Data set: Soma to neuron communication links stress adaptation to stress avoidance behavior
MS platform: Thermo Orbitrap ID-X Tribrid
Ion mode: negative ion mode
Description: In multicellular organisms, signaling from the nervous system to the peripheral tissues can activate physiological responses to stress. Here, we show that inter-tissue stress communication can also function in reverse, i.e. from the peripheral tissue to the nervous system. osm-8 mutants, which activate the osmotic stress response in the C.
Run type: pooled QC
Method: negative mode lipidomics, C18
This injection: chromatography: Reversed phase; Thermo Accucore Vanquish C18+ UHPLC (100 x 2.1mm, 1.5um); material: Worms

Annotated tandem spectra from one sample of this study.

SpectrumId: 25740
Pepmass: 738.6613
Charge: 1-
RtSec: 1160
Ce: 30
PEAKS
#1 678.6402: 100 [C43H84NO4-]
#2 692.6544: 26 [C44H86NO4-]
#3 643.7554: 16
#4 436.4125: 14
#5 632.9479: 14
#6 310.0472: 13
Result: The ion is C45H88NO6-.

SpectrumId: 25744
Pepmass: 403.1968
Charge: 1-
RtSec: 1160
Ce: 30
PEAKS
#1 59.0138: 100 [C2H3O2-]
#2 403.1971: 31 [C19H31O9- precursor]
#3 97.0661: 29 [C6H9O-]
#4 113.0611: 26 [C6H9O2-]
#5 105.1197: 24
#6 253.1100: 24
#7 93.9309: 20
#8 174.0484: 20
Result: The ion is C19H31O9-.

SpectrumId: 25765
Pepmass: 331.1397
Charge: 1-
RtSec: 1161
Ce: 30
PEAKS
#1 59.0138: 100 [C2H3O2-]
#2 271.1187: 17 [C13H19O6-]
#3 87.0088: 12 [C3H3O3-]
#4 60.9395: 9
#5 113.0250: 7 [C5H5O3-]
Result: The ion is C15H23O8-.

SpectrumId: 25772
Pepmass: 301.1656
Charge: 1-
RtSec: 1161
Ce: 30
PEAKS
#1 59.0138: 100 [C2H3O2-]
#2 121.0298: 61 [C7H5O2-]
#3 73.0291: 25 [C3H5O2-]
#4 129.9062: 21
Result: The ion is C15H25O6-.

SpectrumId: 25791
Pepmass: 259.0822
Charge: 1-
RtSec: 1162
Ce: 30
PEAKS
#1 87.0088: 100 [C3H3O3-]
#2 59.0140: 77 [C2H3O2-]
#3 73.0298: 35 [C3H5O2-]
#4 57.0345: 33 [C3H5O-]
#5 59.9157: 25
Result: The ion is C11H15O7-.

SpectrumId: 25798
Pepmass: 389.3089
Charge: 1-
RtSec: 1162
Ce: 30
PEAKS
#1 59.0138: 100 [C2H3O2-]
#2 369.2835: 3
Result: Best formula C22H46O3S as [M-H]-; not identified further.

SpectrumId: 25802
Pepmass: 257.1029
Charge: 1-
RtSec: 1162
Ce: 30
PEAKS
#1 257.1056: 100 [C12H17O6- precursor]
#2 153.0922: 89 [C9H13O2-]
#3 87.0091: 87 [C3H3O3-]
#4 59.0139: 84 [C2H3O2-]
#5 57.0345: 62 [C3H5O-]
#6 239.1656: 57
#7 150.9072: 47
Result: The ion is C12H17O6-.

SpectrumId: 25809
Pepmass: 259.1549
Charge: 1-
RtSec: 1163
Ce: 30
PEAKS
#1 87.0086: 100 [C3H3O3-]
#2 59.0139: 54 [C2H3O2-]
#3 259.1552: 46 [C13H23O5- precursor]
#4 57.0346: 27 [C3H5O-]
#5 99.0452: 20 [C5H7O2-]
#6 152.0907: 18
Result: The ion is C13H23O5-.
